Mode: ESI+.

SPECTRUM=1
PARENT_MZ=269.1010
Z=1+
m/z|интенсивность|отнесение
135.0806|5693|C9H11O+
149.0598|5845|C9H9O2+
163.0755|9502|C10H11O2+
177.0549|5737|C10H9O3+ (loss of C3H8O3)
177.0913|6187|C11H13O2+ (loss of C2H4O4)
191.0703|10000|C11H11O3+ (loss of C2H6O3)
191.1066|5044|C12H15O2+ (loss of CH2O4)
205.0862|5508|C12H13O3+ (loss of CH2O2 + H2O)
209.0799|8296|
219.0294|4749|
223.0962|6260|C12H15O4+ (loss of CH2O2)
233.1172|4973|
251.0908|6694|C13H15O5+ (loss of H2O)
269.1019|5146|precursor
The ion is C13H17O6+. RT = 188 s

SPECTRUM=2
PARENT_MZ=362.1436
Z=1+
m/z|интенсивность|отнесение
221.0813|4455|C12H13O4+
235.0609|4031|C12H11O5+
249.0754|5096|C13H13O5+
263.0920|4116|C14H15O5+ (loss of CH9NO4)
267.0871|5556|C13H15O6+ (loss of C2H9NO3)
277.0712|3727|C14H13O6+ (loss of CH11NO3)
281.1026|7189|C14H17O6+ (loss of CH7NO3)
295.0816|5011|C14H15O7+ (loss of CH9NO2)
299.1121|4823|C14H19O7+ (loss of CH5NO2)
309.0974|7716|C15H17O7+ (loss of 2 H2O + NH3)
309.1339|5593|
327.1078|10000|C15H19O8+ (loss of H2O + NH3)
327.1446|3935|
344.1515|4038|
Ion C15H24NO9+, likely [M+NH4]+ of C15H20O9; structure open. RT = 184 s

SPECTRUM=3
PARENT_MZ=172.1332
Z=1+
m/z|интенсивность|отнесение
81.0706|623|C6H9+ (loss of C3H9NO2)
83.0862|537|C6H11+ (loss of C3H7NO2)
85.0654|247|
91.0548|392|
93.0704|306|
95.0861|779|C7H11+ (loss of C2H7NO2)
109.1016|10000|C8H13+ (loss of CH5NO2)
111.0808|417|C7H11O+ (loss of C2H7NO)
119.0858|789|C9H11+ (loss of 2 H2O + NH3)
130.9666|280|
137.0962|596|C9H13O+ (loss of H2O + NH3)
148.9772|308|
155.1068|1718|C9H15O2+ (loss of NH3)
172.1333|338|precursor
Ion C9H18NO2+, likely [M+NH4]+ of C9H14O2; structure open. RT = 192 s

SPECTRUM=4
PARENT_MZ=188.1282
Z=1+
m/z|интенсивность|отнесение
83.0862|6543|C6H11+
86.0971|3794|C5H12N+
110.0968|727|C7H12N+ (loss of C2H6O3)
111.0809|7153|C7H11O+ (loss of C2H7NO2)
128.1073|5020|C7H14NO+ (loss of C2H4O2)
138.0915|2086|C8H12NO+ (loss of CH6O2)
139.0755|10000|C8H11O2+ (loss of CH7NO)
140.0706|981|C7H10NO2+ (loss of C2H8O)
143.1068|631|C8H15O2+ (loss of CH3NO)
146.1177|837|C7H16NO2+ (loss of C2H2O)
156.1021|9014|C8H14NO2+ (loss of CH4O)
157.0861|2169|C8H13O3+ (loss of CH5N)
170.1176|1472|C9H16NO2+ (loss of H2O)
174.1126|3682|C8H16NO3+ (loss of CH2)
Ion C9H18NO3+, likely [M+H]+ of C9H17NO3; structure open. Class: Fatty Acyls. RT = 204 s.
Ranked candidates for C9H17NO3 [M+H]+: methyl 8-amino-8-oxooctanoate, COC(=O)CCCCCCC(N)=O (35%); 9-amino-9-oxononanoic acid, NC(=O)CCCCCCCC(=O)O (4%); something else (61%)

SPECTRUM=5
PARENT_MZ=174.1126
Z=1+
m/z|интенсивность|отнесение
84.0815|559|C5H10N+ (loss of C3H6O3)
86.0972|1404|C5H12N+ (loss of C3H4O3)
95.0860|689|C7H11+ (loss of CH5NO3)
100.0763|4307|C5H10NO+ (loss of C3H6O2)
104.0712|287|
112.1126|4077|C7H14N+ (loss of CH2O3)
113.0964|340|C7H13O+ (loss of CH3NO2)
114.0918|2632|C6H12NO+ (loss of C2H4O2)
128.1076|378|C7H14NO+ (loss of CH2O2)
130.1230|7954|C7H16NO+ (loss of CO2)
130.9668|366|
132.1020|1158|C6H14NO2+ (loss of C2H2O)
142.0867|1158|C7H12NO2+ (loss of CH4O)
174.1130|10000|precursor
The ion is C8H16NO3+. May be an in-source fragment. RT = 188 s

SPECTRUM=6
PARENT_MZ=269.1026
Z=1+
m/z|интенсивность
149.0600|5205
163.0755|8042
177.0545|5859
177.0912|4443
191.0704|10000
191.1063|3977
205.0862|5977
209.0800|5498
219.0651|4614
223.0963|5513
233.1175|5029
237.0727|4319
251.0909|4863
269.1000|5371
No confident match or formula. RT = 194 s

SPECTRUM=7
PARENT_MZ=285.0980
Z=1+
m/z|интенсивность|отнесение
137.0601|3917|C8H9O2+
151.0757|3781|C9H11O2+
161.0599|4181|C10H9O2+
165.0547|5255|C9H9O3+
179.0704|5562|C10H11O3+
189.0910|4693|C12H13O2+ (loss of CH4O5)
193.0494|5301|C10H9O4+ (loss of C3H8O3)
193.0859|3688|C11H13O3+ (loss of C2H4O4)
207.0654|10000|C11H11O4+ (loss of C2H6O3)
225.0730|4195|
235.0599|6068|C12H11O5+ (loss of CH6O2)
253.0719|4731|C12H13O6+ (loss of CH4O)
267.0867|6844|C13H15O6+ (loss of H2O)
285.0938|4137|
The ion is C13H17O7+. RT = 185 s

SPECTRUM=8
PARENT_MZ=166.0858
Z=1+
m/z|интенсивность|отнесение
93.0703|445|C7H9+ (loss of C2H3NO2)
95.0862|1372|C7H11+ (loss of C2HNO2)
110.0605|352|
110.0968|859|C7H12N+ (loss of C2O2)
120.0809|482|C8H10N+ (loss of CH2O2)
120.0890|284|
121.0651|249|
124.0758|515|C7H10NO+ (loss of C2H2O)
124.0873|669|
138.0633|389|
138.0915|10000|C8H12NO+ (loss of CO)
148.0755|241|
149.0598|282|
166.0864|7661|precursor
The ion is C9H12NO2+. RT = 201 s

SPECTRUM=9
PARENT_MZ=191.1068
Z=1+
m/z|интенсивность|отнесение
79.0549|1266|C6H7+
81.0706|3591|C6H9+
91.0548|646|C7H7+
105.0704|1116|C8H9+ (loss of C4H6O2)
107.0860|2306|C8H11+ (loss of C4H4O2)
109.0653|2301|C7H9O+ (loss of C5H6O)
121.1015|669|C9H13+ (loss of C3H2O2)
127.0757|2473|C7H11O2+ (loss of C5H4)
131.0858|3281|C10H11+ (loss of C2H4O2)
145.1014|1882|C11H13+ (loss of CH2O2)
149.0963|10000|C10H13O+ (loss of C2H2O)
163.1118|1044|C11H15O+ (loss of CO)
173.0963|3438|C12H13O+ (loss of H2O)
191.1068|6528|precursor
The ion is C12H15O2+. Possibly an in-source product of scan 6. RT = 195 s

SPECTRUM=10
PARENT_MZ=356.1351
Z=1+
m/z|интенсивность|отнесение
85.0291|2145|C4H5O2+
89.0604|1608|C4H9O2+
99.0446|3572|C5H7O2+
117.0550|2230|C5H9O3+
127.0393|5303|C6H7O3+
133.0319|1498|
155.0341|10000|C7H7O4+
169.0499|2034|C8H9O4+
187.0603|6982|C8H11O5+
247.0793|1813|
261.0981|2571|C11H17O7+ (loss of C5H5NO)
303.1237|1528|
321.0977|2256|C16H17O7+ (loss of H2O + NH3)
321.1343|2639|
The ion is C16H22NO8+. RT = 195 s

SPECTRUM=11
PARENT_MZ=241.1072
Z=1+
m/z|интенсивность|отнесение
121.0650|2084|C8H9O+
135.0807|3206|C9H11O+
149.0237|2681|
149.0963|2184|C10H13O+ (loss of C2H4O4)
163.0755|4155|C10H11O2+ (loss of C2H6O3)
167.0704|2245|C9H11O3+ (loss of C3H6O2)
177.0912|3354|C11H13O2+ (loss of CH2O2 + H2O)
181.0498|10000|C9H9O4+ (loss of C3H8O)
181.0856|4180|C10H13O3+ (loss of C2H4O2)
195.1015|2438|C11H15O3+ (loss of CH2O2)
209.0451|2261|
209.0801|3340|
223.0966|3208|C12H15O4+ (loss of H2O)
241.1048|2527|
The ion is C12H17O5+. RT = 194 s

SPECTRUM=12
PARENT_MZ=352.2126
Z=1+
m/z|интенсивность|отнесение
91.0549|688|C7H7+
99.0447|229|
101.0604|223|
132.0658|1071|C5H10NO3+
242.1543|277|
260.1650|259|
302.1034|338|
316.1904|606|C19H26NO3+ (loss of 2 H2O)
317.0676|211|
320.1165|261|
334.1334|345|
334.2018|10000|C19H28NO4+ (loss of H2O)
335.1180|289|
352.2130|3743|precursor
Ion C19H30NO5+, likely [M+H]+ of C19H29NO5; structure open. RT = 179 s

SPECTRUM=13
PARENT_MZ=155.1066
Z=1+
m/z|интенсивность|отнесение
79.0549|674|C6H7+ (loss of C3H8O2)
81.0706|5176|C6H9+ (loss of C3H6O2)
83.0862|1740|C6H11+ (loss of C3H4O2)
85.0655|1029|C5H9O+ (loss of C4H6O)
91.0549|1876|C7H7+ (loss of C2H8O2)
93.0705|841|C7H9+ (loss of C2H6O2)
95.0498|1556|C6H7O+ (loss of C3H8O)
95.0862|1320|C7H11+ (loss of C2H4O2)
107.0860|867|C8H11+ (loss of CH4O2)
109.0652|756|C7H9O+ (loss of C2H6O)
109.1017|10000|C8H13+ (loss of CH2O2)
111.0808|1110|C7H11O+ (loss of C2H4O)
119.0860|605|C9H11+ (loss of 2 H2O)
137.0962|606|C9H13O+ (loss of H2O)
The ion is C9H15O2+. RT = 196 s

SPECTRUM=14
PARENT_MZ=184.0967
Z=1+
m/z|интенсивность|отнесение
79.0549|240|
81.0706|290|
82.0658|170|
96.0814|335|
105.0703|127|
110.0605|4658|C6H8NO+ (loss of C3H6O2)
124.0760|10000|C7H10NO+ (loss of C2H4O2)
125.0600|255|
134.0604|164|
138.0914|210|
142.0863|296|
152.0708|6157|C8H10NO2+ (loss of CH4O)
166.0860|269|
184.0970|4197|precursor
Ion C9H14NO3+, likely [M+H]+ of C9H13NO3; structure open. RT = 179 s

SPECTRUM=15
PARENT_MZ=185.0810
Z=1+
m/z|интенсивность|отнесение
79.0550|759|C6H7+
81.0706|461|
85.0291|383|
97.0654|1971|C6H9O+ (loss of C3H4O3)
107.0496|506|C7H7O+ (loss of C2H6O3)
107.0860|284|
109.0653|354|C7H9O+ (loss of C2H4O3)
111.0445|6377|C6H7O2+ (loss of C3H6O2)
121.1015|349|
125.0601|10000|C7H9O2+ (loss of C2H4O2)
135.0444|414|C8H7O2+ (loss of CH6O2)
139.0755|503|C8H11O2+ (loss of CH2O2)
153.0548|9399|C8H9O3+ (loss of CH4O)
185.0828|1085|precursor
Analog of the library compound (COCC(=O)c1c(O)cc(O)cc1O); mass difference -13.9793, +H2 -O. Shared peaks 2, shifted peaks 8. That gives C9H12O4 ([M+H]+). The link is tentative. RT = 198 s

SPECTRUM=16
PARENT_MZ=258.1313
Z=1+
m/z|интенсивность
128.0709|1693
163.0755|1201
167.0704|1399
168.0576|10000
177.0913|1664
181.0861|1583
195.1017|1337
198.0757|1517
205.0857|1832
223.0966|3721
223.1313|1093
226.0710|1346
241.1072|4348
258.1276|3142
No confident match or formula. RT = 187 s

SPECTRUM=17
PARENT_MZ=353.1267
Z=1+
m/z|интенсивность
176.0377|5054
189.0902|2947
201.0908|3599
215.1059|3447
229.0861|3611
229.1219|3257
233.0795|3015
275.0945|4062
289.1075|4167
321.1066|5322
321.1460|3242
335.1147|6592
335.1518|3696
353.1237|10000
Not annotated. RT = 192 s

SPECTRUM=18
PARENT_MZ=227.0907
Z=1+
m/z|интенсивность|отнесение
107.0496|1328|C7H7O+
109.0653|2155|C7H9O+
111.0445|1588|C6H7O2+
121.0651|1676|C8H9O+
125.0601|6196|C7H9O2+
135.0444|1516|C8H7O2+ (loss of C3H8O3)
149.0600|2761|C9H9O2+ (loss of C2H6O3)
153.0549|3293|C8H9O3+ (loss of C3H6O2)
167.0705|10000|C9H11O3+ (loss of C2H4O2)
177.0548|1831|C10H9O3+ (loss of CH6O2)
181.0860|2683|C10H13O3+ (loss of CH2O2)
195.0654|6548|C10H11O4+ (loss of CH4O)
209.0808|1554|C11H13O4+ (loss of H2O)
227.0919|1831|precursor
The ion is C11H15O5+. RT = 189 s

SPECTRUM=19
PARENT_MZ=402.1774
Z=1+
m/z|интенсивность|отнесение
261.1129|4436|C15H17O4+
275.0926|3877|C15H15O5+
289.1076|4080|C16H17O5+
303.1230|6187|C17H19O5+ (loss of CH9NO4)
307.0823|4558|C15H15O7+ (loss of C3H13NO2)
307.1184|3909|C16H19O6+ (loss of C2H9NO3)
321.0977|6045|C16H17O7+ (loss of C2H11NO2)
321.1339|6426|C17H21O6+ (loss of CH7NO3)
331.1177|4602|C18H19O6+ (loss of H9NO3)
335.0770|5132|
339.1079|4578|C16H19O8+ (loss of C2H9NO)
349.1290|7871|C18H21O7+ (loss of 2 H2O + NH3)
367.1017|6465|
367.1400|10000|C18H23O8+ (loss of H2O + NH3)
Ion C18H28NO9+, likely [M+NH4]+ of C18H24O9; structure open. RT = 195 s

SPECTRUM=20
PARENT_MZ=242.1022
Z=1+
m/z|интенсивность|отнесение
108.0449|2910|C6H6NO+
122.0604|1917|C7H8NO+
124.0760|853|C7H10NO+
140.0706|873|C7H10NO2+
150.0549|933|C8H8NO2+ (loss of C3H8O3)
150.0912|844|C9H12NO+ (loss of C2H4O4)
154.0862|2805|C8H12NO2+ (loss of C3H4O3)
164.0700|1149|
168.0657|9741|C8H10NO3+ (loss of C3H6O2)
182.0813|10000|C9H12NO3+ (loss of C2H4O2)
210.0761|3391|C10H12NO4+ (loss of CH4O)
210.1118|930|
224.1283|3035|
242.1018|3047|precursor
The ion is C11H16NO5+. RT = 190 s

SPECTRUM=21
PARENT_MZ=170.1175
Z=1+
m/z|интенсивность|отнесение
79.0549|4771|C6H7+ (loss of C3H9NO2)
81.0706|1543|C6H9+ (loss of C3H7NO2)
83.0862|5654|C6H11+ (loss of C3H5NO2)
93.0704|1780|C7H9+ (loss of C2H7NO2)
97.1017|10000|C7H13+ (loss of C2H3NO2)
107.0860|9268|C8H11+ (loss of CH5NO2)
124.1124|4824|C8H14N+ (loss of CH2O2)
125.0964|8667|C8H13O+ (loss of CH3NO)
135.0806|3503|C9H11O+ (loss of H2O + NH3)
142.1228|2769|C8H16NO+ (loss of CO)
152.0167|1383|
152.1072|1384|C9H14NO+ (loss of H2O)
153.0912|1588|C9H13O2+ (loss of NH3)
170.1176|5591|precursor
The ion is C9H16NO2+. RT = 191 s

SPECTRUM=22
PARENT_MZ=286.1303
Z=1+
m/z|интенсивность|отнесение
158.0925|6724|
159.0805|4463|C11H11O+
191.0708|4509|C11H11O3+ (loss of C2H9NO3)
203.1069|5747|
208.0963|4404|
223.0966|6914|C12H15O4+ (loss of CH5NO2)
226.1069|5557|C11H16NO4+ (loss of C2H4O2)
233.1174|5435|
236.0916|5322|C12H14NO4+ (loss of CH6O2)
239.1282|5366|
251.0920|10000|C13H15O5+ (loss of H2O + NH3)
251.1284|7695|
254.1019|8892|C12H16NO5+ (loss of CH4O)
269.1027|8350|C13H17O6+ (loss of NH3)
The ion is C13H20NO6+. RT = 192 s

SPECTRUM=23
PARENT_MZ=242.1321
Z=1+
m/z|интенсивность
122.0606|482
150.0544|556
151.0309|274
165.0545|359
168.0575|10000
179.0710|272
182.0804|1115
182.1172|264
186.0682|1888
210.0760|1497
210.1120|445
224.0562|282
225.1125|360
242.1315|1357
Unknown. RT = 201 s

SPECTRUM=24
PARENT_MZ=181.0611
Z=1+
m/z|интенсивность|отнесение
79.0551|342|
93.0705|488|C7H9+ (loss of CN2O3)
104.0138|281|
107.0497|319|
107.0861|484|
121.0651|740|
121.1015|402|
135.0807|599|
139.0759|259|
140.0344|10000|C6H6NO3+ (loss of C2H3N)
143.0342|468|
163.0755|450|
167.0453|3250|C7H7N2O3+ (loss of CH2)
181.0611|2361|precursor
The ion is C8H9N2O3+. Class: Pyridines and derivatives. RT = 179 s

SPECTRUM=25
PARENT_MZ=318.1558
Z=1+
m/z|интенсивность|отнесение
177.0910|4177|C11H13O2+
205.0865|5249|C12H13O3+
209.0809|3350|C11H13O4+
219.1019|3394|C13H15O3+ (loss of CH9NO4)
223.0609|6606|C11H11O5+ (loss of C3H13NO2)
223.0964|5566|C12H15O4+ (loss of C2H9NO3)
237.1126|5425|C13H17O4+ (loss of CH7NO3)
251.0555|4148|
251.0913|5303|C13H15O5+ (loss of CH9NO2)
265.1077|6387|C14H17O5+ (loss of 2 H2O + NH3)
265.1436|3494|
269.0672|4141|
283.0819|4543|
283.1182|10000|C14H19O6+ (loss of H2O + NH3)
Ion C14H24NO7+, likely [M+NH4]+ of C14H20O7; structure open. RT = 198 s

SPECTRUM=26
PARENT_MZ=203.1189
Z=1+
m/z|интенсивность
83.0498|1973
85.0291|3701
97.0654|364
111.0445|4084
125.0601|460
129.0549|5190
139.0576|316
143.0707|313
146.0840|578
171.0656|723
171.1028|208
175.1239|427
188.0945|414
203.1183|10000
No annotation. RT = 181 s

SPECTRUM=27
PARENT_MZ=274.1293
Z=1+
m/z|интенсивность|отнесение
99.0447|2914|C5H7O2+
151.0757|3210|C9H11O2+
179.0706|4658|C10H11O3+ (loss of C2H9NO3)
182.0812|5416|C9H12NO3+ (loss of C3H8O3)
188.0918|2708|C8H14NO4+ (loss of C4H6O2)
193.0865|4600|C11H13O3+ (loss of CH7NO3)
197.0810|4156|C10H13O4+ (loss of C2H7NO2)
200.0924|2609|C9H14NO4+ (loss of C3H6O2)
211.0968|4012|C11H15O4+ (loss of CH5NO2)
221.0814|4331|C12H13O4+ (loss of 2 H2O + NH3)
239.0917|9347|C12H15O5+ (loss of H2O + NH3)
239.1285|2634|
242.1023|10000|C11H16NO5+ (loss of CH4O)
257.1028|7566|C12H17O6+ (loss of NH3)
The ion is C12H20NO6+. RT = 185 s

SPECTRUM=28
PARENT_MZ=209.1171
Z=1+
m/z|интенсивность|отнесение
93.0705|2261|C7H9+
107.0861|2318|C8H11+
121.0653|3438|C8H9O+ (loss of C4H8O2)
121.1017|1644|C9H13+ (loss of C3H4O3)
135.0809|2808|C9H11O+ (loss of C3H6O2)
145.1013|1997|C11H13+ (loss of CH2O2 + H2O)
149.0601|3926|C9H9O2+ (loss of C3H8O)
149.0964|7559|C10H13O+ (loss of C2H4O2)
163.0755|2922|C10H11O2+ (loss of C2H6O)
163.1119|2419|C11H15O+ (loss of CH2O2)
173.0965|2291|C12H13O+ (loss of 2 H2O)
191.1068|10000|C12H15O2+ (loss of H2O)
195.0293|5498|
209.1172|3079|precursor
The ion is C12H17O3+. RT = 197 s

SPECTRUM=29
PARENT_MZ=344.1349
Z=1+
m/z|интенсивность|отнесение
203.0708|3530|C12H11O3+
217.0862|3064|C13H13O3+
235.0960|3289|C13H15O4+
249.0766|3538|C13H13O5+ (loss of C2H9NO3)
263.0919|6099|C14H15O5+ (loss of CH7NO3)
263.1270|3416|
273.1123|3137|
281.1026|5269|C14H17O6+ (loss of CH5NO2)
291.0869|6284|C15H15O6+ (loss of 2 H2O + NH3)
291.1232|6699|
309.0977|10000|C15H17O7+ (loss of H2O + NH3)
309.1342|7407|
327.1078|6362|C15H19O8+ (loss of NH3)
327.1448|3457|
The ion is C15H22NO8+. RT = 180 s

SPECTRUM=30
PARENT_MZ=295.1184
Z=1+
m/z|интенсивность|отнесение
147.0806|2793|C10H11O+
161.0964|2776|C11H13O+
175.0754|3655|C11H11O2+
189.0912|4573|C12H13O2+
203.0697|3167|
203.1065|3306|C13H15O2+ (loss of C2H4O4)
217.0484|3086|
217.0854|5088|C13H13O3+ (loss of C2H6O3)
231.1014|3918|C14H15O3+ (loss of CH2O2 + H2O)
235.0600|3853|C12H11O5+ (loss of C3H8O)
235.0948|3792|
249.1116|3440|C14H17O4+ (loss of CH2O2)
277.1084|4207|C15H17O5+ (loss of H2O)
295.1174|10000|precursor
The ion is C15H19O6+. RT = 202 s

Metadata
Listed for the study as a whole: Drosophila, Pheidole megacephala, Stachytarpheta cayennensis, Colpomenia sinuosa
Mass spectrometer: Q Exactive
Extract: methanol (100%)
Latitude and longitude as deposited: 21.64 N, 158.06 W
Material: seawater dissolved organic matter
Method: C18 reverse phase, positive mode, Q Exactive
Title: Waimea Supertransect Metabolomics samples
Keywords: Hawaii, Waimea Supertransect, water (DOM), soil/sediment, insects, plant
